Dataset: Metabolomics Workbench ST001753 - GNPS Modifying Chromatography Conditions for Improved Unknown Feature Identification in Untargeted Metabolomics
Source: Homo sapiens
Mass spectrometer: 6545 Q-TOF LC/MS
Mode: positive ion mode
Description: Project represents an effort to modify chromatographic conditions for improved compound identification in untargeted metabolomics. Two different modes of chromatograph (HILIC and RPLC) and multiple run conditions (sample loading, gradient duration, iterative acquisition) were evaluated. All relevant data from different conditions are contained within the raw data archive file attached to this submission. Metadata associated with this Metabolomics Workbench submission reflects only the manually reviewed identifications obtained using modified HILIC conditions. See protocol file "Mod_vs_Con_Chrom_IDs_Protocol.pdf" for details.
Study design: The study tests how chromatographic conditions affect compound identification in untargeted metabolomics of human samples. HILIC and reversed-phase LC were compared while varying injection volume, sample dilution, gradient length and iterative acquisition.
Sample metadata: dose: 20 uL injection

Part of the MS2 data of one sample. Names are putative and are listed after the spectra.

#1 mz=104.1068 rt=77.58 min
> 43.0182 / 77
> 44.0503 / 117 "C2H6N+ loss of C3H8O"
> 45.0338 / 371 "C2H5O+ loss of C3H9N"
> 45.0581 / 338
> 58.0658 / 257 "C3H8N+ dimethyliminium"
> 59.0730 / 42
> 60.0810 / 999 "C3H10N+ protonated trimethylamine"
> 104.1071 / 260 "C5H14NO+ precursor"
#2 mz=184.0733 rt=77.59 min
> 43.0418 / 40
> 45.0342 / 163 "C2H5O+"
> 60.0809 / 291 "C3H10N+"
> 71.0736 / 257
> 86.0970 / 999 "C5H12N+ loss of H3PO4"
> 98.9838 / 332 "H4O4P+ loss of C5H11N"
> 124.9996 / 851 "C2H6O4P+ loss of C3H9N"
> 166.0626 / 122 "C5H13NO3P+ loss of H2O"
> 184.0736 / 146 "C5H15NO4P+ precursor"
#3 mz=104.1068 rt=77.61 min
> 45.0339 / 618 "C2H5O+ loss of C3H9N"
> 45.0571 / 117
> 58.0653 / 685 "C3H8N+ dimethyliminium"
> 59.0737 / 152
> 60.0812 / 999 "C3H10N+ protonated trimethylamine"
> 104.1065 / 555 "C5H14NO+ precursor"
#4 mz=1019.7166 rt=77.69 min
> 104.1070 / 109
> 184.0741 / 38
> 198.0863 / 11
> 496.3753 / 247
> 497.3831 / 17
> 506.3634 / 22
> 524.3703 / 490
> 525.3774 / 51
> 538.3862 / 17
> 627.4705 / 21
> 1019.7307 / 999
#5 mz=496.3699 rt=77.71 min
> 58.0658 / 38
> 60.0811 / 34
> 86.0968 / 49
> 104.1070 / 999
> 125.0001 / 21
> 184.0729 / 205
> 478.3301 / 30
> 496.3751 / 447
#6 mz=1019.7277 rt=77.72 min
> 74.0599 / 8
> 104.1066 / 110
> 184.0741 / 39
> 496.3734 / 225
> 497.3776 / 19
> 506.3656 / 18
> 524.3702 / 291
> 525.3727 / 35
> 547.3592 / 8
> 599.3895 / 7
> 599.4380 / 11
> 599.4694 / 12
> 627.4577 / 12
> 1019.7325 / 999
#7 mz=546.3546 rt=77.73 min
> 86.0966 / 108 "C5H12N+"
> 104.1073 / 999 "C5H14NO+"
> 146.9818 / 58 "C2H5NaO4P+"
> 341.3050 / 26 "C21H41O3+"
> 487.2801 / 913 "C23H45NaO7P+ loss of C3H9N"
> 488.2824 / 73
> 546.3531 / 586 "C26H54NNaO7P+ precursor"
#8 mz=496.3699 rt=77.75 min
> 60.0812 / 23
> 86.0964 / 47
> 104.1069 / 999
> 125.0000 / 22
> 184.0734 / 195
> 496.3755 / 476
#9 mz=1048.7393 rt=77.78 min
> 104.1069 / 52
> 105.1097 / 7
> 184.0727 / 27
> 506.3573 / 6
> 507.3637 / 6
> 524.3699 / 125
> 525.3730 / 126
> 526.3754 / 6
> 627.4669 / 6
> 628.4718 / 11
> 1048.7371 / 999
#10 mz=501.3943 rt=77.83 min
> 55.0549 / 37 "C4H7+"
> 69.0699 / 35 "C5H9+"
> 83.0857 / 30 "C6H11+"
> 95.0855 / 358 "C7H11+"
> 107.0854 / 46 "C8H11+"
> 109.1009 / 202 "C8H13+"
> 111.1171 / 46 "C8H15+"
> 121.1004 / 45 "C9H13+"
> 123.1163 / 44 "C9H15+"
> 161.1328 / 38 "C12H17+"
> 191.1787 / 47 "C14H23+"
> 231.2104 / 79 "C17H27+"
> 237.1840 / 44 "C15H25O2+"
> 251.2010 / 33 "C16H27O2+"
> 259.1690 / 48 "C17H23O2+"
> 263.2006 / 36 "C17H27O2+"
> 277.1775 / 47
> 339.2303 / 32
> 353.2473 / 43
> 355.2614 / 38 "C24H35O2+"
> 357.2773 / 69 "C24H37O2+"
> 369.2807 / 36
> 371.2939 / 48 "C25H39O2+"
> 375.2890 / 62 "C24H39O3+"
> 389.2660 / 30
> 389.3065 / 29
> 391.2855 / 51
> 393.2988 / 80 "C24H41O4+"
> 405.3000 / 80 "C25H41O4+ loss of C7H12"
> 407.3140 / 61 "C25H43O4+ loss of C7H10"
> 431.3128 / 59
> 447.3647 / 40
> 465.3726 / 229 "C32H49O2+ loss of 2 H2O"
> 483.3815 / 309 "C32H51O3+ loss of H2O"
> 484.3866 / 32
> 501.3939 / 999 "C32H53O4+ precursor"
#11 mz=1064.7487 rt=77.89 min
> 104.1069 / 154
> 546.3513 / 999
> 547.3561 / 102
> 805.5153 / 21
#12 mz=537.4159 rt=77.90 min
> 55.0546 / 101 "C4H7+"
> 67.0545 / 97 "C5H7+"
> 69.0699 / 124 "C5H9+"
> 81.0698 / 233 "C6H9+"
> 83.0856 / 93 "C6H11+"
> 95.0854 / 350 "C7H11+"
> 97.1025 / 120
> 101.0598 / 139 "C5H9O2+"
> 104.1068 / 281
> 109.1004 / 154 "C8H13+"
> 111.0434 / 239 "C6H7O2+"
> 123.1165 / 205 "C9H15+"
> 129.0542 / 135 "C6H9O3+"
> 135.1155 / 108
> 137.1317 / 186 "C10H17+"
> 151.1477 / 97 "C11H19+"
> 173.1327 / 97 "C13H17+"
> 177.1638 / 97 "C13H21+"
> 184.0739 / 276
> 221.1534 / 97 "C14H21O2+"
> 223.1669 / 192
> 277.2151 / 95 "C18H29O2+"
> 279.2313 / 388 "C18H31O2+"
> 293.2467 / 345 "C19H33O2+"
> 305.2458 / 121
> 343.2612 / 102
> 369.2785 / 91
> 389.2664 / 91
> 389.3407 / 999 "C26H45O2+"
> 391.3560 / 99 "C26H47O2+"
> 403.3559 / 104 "C27H47O2+"
> 405.2979 / 146 "C25H41O4+"
> 465.3725 / 296 "C32H49O2+ loss of H8O4"
> 483.3823 / 293 "C32H51O3+ loss of 3 H2O"
> 501.3931 / 599 "C32H53O4+ loss of 2 H2O"
> 519.4031 / 382 "C32H55O5+ loss of H2O"

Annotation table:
1 (104.1068): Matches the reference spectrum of Choline. Formula C5H14NO, ion [M]+, structure C[N+](C)(C)CCO.
2 (184.0733): Ion formula C5H15NO4P+; adduct and structure open.
3 (104.1068): Choline, C5H14NO, [M]+, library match (level 2). SMILES C[N+](C)(C)CCO
4 (1019.7166): Not annotated.
5 (496.3699): No confident match or formula.
6 (1019.7277): Not annotated.
7 (546.3546): Lipid LPC 18:0 (C26H54NO7P, [M+Na]+), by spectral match.
8 (496.3699): No confident match or formula.
9 (1048.7393): No annotation.
10 (501.3943): Ion formula C32H53O4+; adduct and structure open.
11 (1064.7487): Unassigned.
12 (537.4159): C32H57O6+; most likely C32H56O6 as [M+H]+. No structure assigned. (p = 0.87)
